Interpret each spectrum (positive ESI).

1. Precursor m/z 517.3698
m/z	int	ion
95.085	1	C7H11+
107.085	1	C8H11+
109.101	1	C8H13+
121.101	1	C9H13+
133.064	1	C9H9O+
147.116	1	C11H15+
247.168	1	C16H23O2+
517.371	100	precursor
Interpretation: Ion C26H54NaO8+, likely [M+Na]+ of C26H54O8; structure open. Another ion of the same compound would help confirm this. Confidence 0.92. tR 10.1 min.

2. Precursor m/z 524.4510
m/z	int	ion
63.029	5
76.984	6
89.059	70
107.070	12	C4H11O3+
120.020	5
133.086	100
143.020	6
177.112	25
205.030	6
239.149	6	C10H23O6+
283.174	55	C12H27O7+
340.423	6
350.715	6
385.149	6
474.994	6
Interpretation: Ion C28H62NO7+, likely [M+NH4]+ of C28H58O7; structure open. Confidence 0.92. tR 10.6 min.
Structure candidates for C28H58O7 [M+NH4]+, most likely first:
27% CCCCCCCCCCCCCCCCOCCOCCOCCOCCOCCOCCO
4% CCCCCCCCCCCCCCC(C)OCCOCCOCCOCCOCCOCCO (in silico)
69% other

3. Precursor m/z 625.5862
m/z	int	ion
171.014	6
307.310	52	C20H39N2+
308.294	93	C20H38NO+
325.320	100	C20H41N2O+
589.564	10	C38H73N2O2+ (loss of 2 H2O)
Interpretation: Ion formula C38H77N2O4+; adduct and structure open. Confidence 0.97. tR 11.2 min.

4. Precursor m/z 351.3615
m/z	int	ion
57.068	2
57.071	4
69.071	2	C5H9+
83.086	2	C6H11+
85.101	1	C6H13+
86.965	1
97.101	5	C7H13+
109.101	9	C8H13+
113.133	3	C8H17+
123.117	3	C9H15+
125.132	16	C9H17+
127.111	6	C8H15O+
141.127	20	C9H17O+
165.164	16	C12H21+
169.159	5	C11H21O+
183.174	11	C12H23O+
216.105	1
351.361	100	precursor
Interpretation: Best ion formula, uncertain: C24H47O+. Confidence 0.65. tR 12.3 min.

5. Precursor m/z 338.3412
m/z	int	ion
69.070	16	C5H9+
81.070	16	C6H9+
83.085	30	C6H11+
95.085	26	C7H11+
97.101	39	C7H13+
109.101	23	C8H13+
111.081	13	C7H11O+
111.116	28	C8H15+
114.091	26	C6H12NO+
123.117	14	C9H15+
128.107	21	C7H14NO+
135.117	28	C10H15+
142.123	16	C8H16NO+
149.133	27	C11H17+
163.148	14	C12H19+
303.304	61	C22H39+ (loss of H2O + NH3)
321.314	44	C22H41O+ (loss of NH3)
338.341	100	precursor
Interpretation: Ion C22H44NO+, likely [M+H]+ of C22H43NO; structure open. Confidence 0.97. tR 12.5 min.

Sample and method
Source given for the study: environmental samples
MS platform: LTQ Orbitrap Elite
Material: sea spray aerosol on filter
Data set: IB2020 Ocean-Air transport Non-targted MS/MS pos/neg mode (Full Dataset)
